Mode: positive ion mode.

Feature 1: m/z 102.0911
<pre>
- 41.0393=193 = C3H5+ (C2H7NO lost)
- 42.0334=75 = C2H4N+ (C3H8O lost)
- 43.0550=158 = C3H7+ (C2H5NO lost)
- 44.0177=15
- 44.0498=35
- 45.0337=112 = C2H5O+ (C3H7N lost)
- 46.0290=108 = CH4NO+ (C4H8 lost)
- 55.9554=52
- 56.0496=1000 = C3H6N+ (C2H6O lost)
- 56.9645=23
- 57.9420=60
- 58.0648=177 = C3H8N+ (C2H4O lost)
- 58.9949=36
- 59.0496=78 = C3H7O+ (C2H5N lost)
- 59.0710=53
- 60.9868=933
- 72.9373=96
- 73.9381=198
- 74.0228=85
- 74.0611=127 = C3H8NO+ (C2H4 lost)
- 74.0961=13
- 83.9298=55
</pre>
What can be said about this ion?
The ion is C5H12NO+. Confidence 0.99. tR 1.6 min.

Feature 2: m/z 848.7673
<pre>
- 46.0656=1000 = C2H8N+
- 81.0691=89 = C6H9+
- 86.0945=66
- 104.1067=57 = C5H14NO+
- 184.0733=439 = C9H12O4+•
- 185.0778=68
- 266.2468=51 = C17H32NO+
- 272.0168=44
- 313.2719=53 = C19H37O3+
- 339.2831=74
- 549.4855=976 = C35H65O4+
- 550.4862=193
- 575.5021=573 = C37H67O4+
- 576.5064=69
- 577.5167=292 = C37H69O4+
- 580.3766=55
- 599.5079=71
- 603.5286=376
- 613.3074=50
- 645.3256=52
- 695.4213=65
- 731.4974=49
- 780.5433=143
- 790.4124=95
- 798.5464=59
- 830.5630=49
- 832.3929=47
- 848.7681=701 = precursor
</pre>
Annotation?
Level 4: C53H102NO6+. tR 12.1 min.

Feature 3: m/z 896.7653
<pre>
- 40.9610=57
- 46.0652=265
- 109.1018=117 = C8H13+
- 158.9593=60
- 261.2183=72
- 263.2351=83 = C18H31O+
- 267.2087=60 = C20H27+
- 276.0242=88
- 571.4664=94
- 577.5228=101 = C40H67NO+•
- 597.4844=74 = C39H65O4+
- 599.5001=1000 = C39H67O4+
- 600.5026=370
- 601.5131=120
- 619.2909=154
- 629.2432=57
- 684.4933=95
- 797.4170=55
- 828.5507=80
- 829.3764=67
- 829.5571=57
- 851.5150=88
- 861.7327=63 = C57H97O5+ (H2O + NH3 lost)
- 862.7206=72 = C56H96NO5+ (CH6O lost)
- 863.6044=71
- 878.1693=98
- 879.7362=365 = C57H99O6+ (NH3 lost)
- 880.7582=58
</pre>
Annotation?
The ion is C57H102NO6+. Class: Glycerolipids. Confidence 1.00. tR 12.8 min.

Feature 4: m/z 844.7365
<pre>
- 43.0538=76 = C3H7+
- 95.0825=47
- 125.0946=63
- 132.9861=49
- 184.0734=251
- 221.2238=96
- 242.9400=54
- 263.2355=104 = C18H31O+
- 263.2728=102 = C19H35+
- 285.2427=50 = C17H33O3+
- 481.3397=48
- 533.4425=70
- 547.4716=1000 = C35H63O4+
- 548.4709=67
- 573.4880=92 = C37H65O4+
- 599.5037=573 = C39H67O4+
- 600.5021=195 = C38H66NO4+
- 602.5223=49
- 757.6269=44
- 776.5212=434
- 777.5168=96
- 778.5328=95
- 798.4928=316
- 799.4961=84
- 823.0131=45
- 827.7092=126 = C53H95O6+ (NH3 lost)
- 828.7112=54
- 844.7350=449 = precursor
</pre>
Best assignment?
triacylglycerol; TG 50:4; C53H94O6; [M+NH4]+. tR 13.3 min.

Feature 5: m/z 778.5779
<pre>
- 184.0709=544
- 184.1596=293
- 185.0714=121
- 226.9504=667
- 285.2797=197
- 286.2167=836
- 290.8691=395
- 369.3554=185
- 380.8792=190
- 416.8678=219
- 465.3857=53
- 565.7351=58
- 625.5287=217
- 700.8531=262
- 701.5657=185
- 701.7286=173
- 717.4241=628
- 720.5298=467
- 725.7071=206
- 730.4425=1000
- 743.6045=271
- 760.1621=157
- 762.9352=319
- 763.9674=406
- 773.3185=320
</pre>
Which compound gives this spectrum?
No annotation. tR 15.4 min.

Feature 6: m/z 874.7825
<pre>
- 46.0652=980 = C2H8N+
- 60.0788=116
- 74.0959=359 = C4H12N+
- 104.1056=59
- 184.0702=359
- 286.9914=54
- 312.2551=86 = C18H34NO3+
- 397.2541=146
- 456.2997=56
- 545.4943=108 = C36H65O3+
- 575.5019=1000 = C37H67O4+
- 576.5075=321
- 576.5792=96
- 577.4751=65
- 592.9798=67
- 600.5224=50 = C35H70NO6+
- 603.2698=46
- 603.5341=332 = C39H71O4+
- 604.5314=76 = C38H70NO4+
- 669.5903=71
- 701.5414=67
- 806.5630=258
- 807.5367=86
- 810.6497=80
- 835.6620=146
- 841.6457=47
- 856.7252=62
- 874.7786=498 = precursor
</pre>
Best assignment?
The ion is best explained as C55H104NO6+. tR 16.8 min.

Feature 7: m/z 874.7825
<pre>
- 46.0652=356
- 47.0616=150
- 111.1179=46 = C8H15+
- 315.9788=69
- 574.4812=129 = C36H64NO4+
- 575.5035=1000 = C37H67O4+
- 576.5053=144
- 577.5229=143
- 578.5144=77 = C36H68NO4+
- 595.4626=65
- 602.5214=185
- 602.7661=73
- 603.5364=542 = C39H71O4+
- 604.5278=104 = C38H70NO4+
- 625.2977=45
- 692.6246=86
- 729.4907=47
- 746.7384=97 = C49H96NO3+
- 767.5863=58
- 767.7635=60 = C53H99O2+
- 806.5609=286
- 807.5773=126
- 808.5604=48
- 815.5885=280
- 816.5909=124
- 857.7548=94 = C55H101O6+ (NH3 lost)
- 858.7559=58 = C54H100NO6+ (CH4 lost)
- 874.7791=457 = precursor
</pre>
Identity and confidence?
The ion is C55H104NO6+. Class: Glycerolipids. Confidence 0.99. tR 17.4 min.

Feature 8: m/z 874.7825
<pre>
- 57.0695=52 = C4H9+
- 71.0477=23
- 71.0864=26
- 81.0696=73 = C6H9+
- 122.1021=39
- 313.2659=56
- 337.2711=34
- 490.3802=51
- 521.1512=24
- 533.4545=23
- 575.5001=760 = C37H67O4+
- 576.5063=120
- 577.5178=1000 = C37H69O4+
- 578.5228=110
- 601.5168=897 = C39H69O4+
- 602.5228=146
- 603.5112=47
- 603.5500=26
- 604.5275=23
- 690.5577=25
- 704.5806=28
- 773.6741=29
- 776.0474=28
- 797.6242=23
- 842.7505=24
- 857.7478=43
- 858.7468=39
- 874.7828=635 = precursor
</pre>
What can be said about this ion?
triacylglycerol; TG 52:3; C55H100O6; [M+NH4]+. Sum composition; the individual chains are not resolved. tR 18.7 min.

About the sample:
Sample origin: Homo sapiens
Mass spectrometer: 6545 Q-TOF LC/MS
Method: reversed-phase LC
Dose: 5 uL injection
Data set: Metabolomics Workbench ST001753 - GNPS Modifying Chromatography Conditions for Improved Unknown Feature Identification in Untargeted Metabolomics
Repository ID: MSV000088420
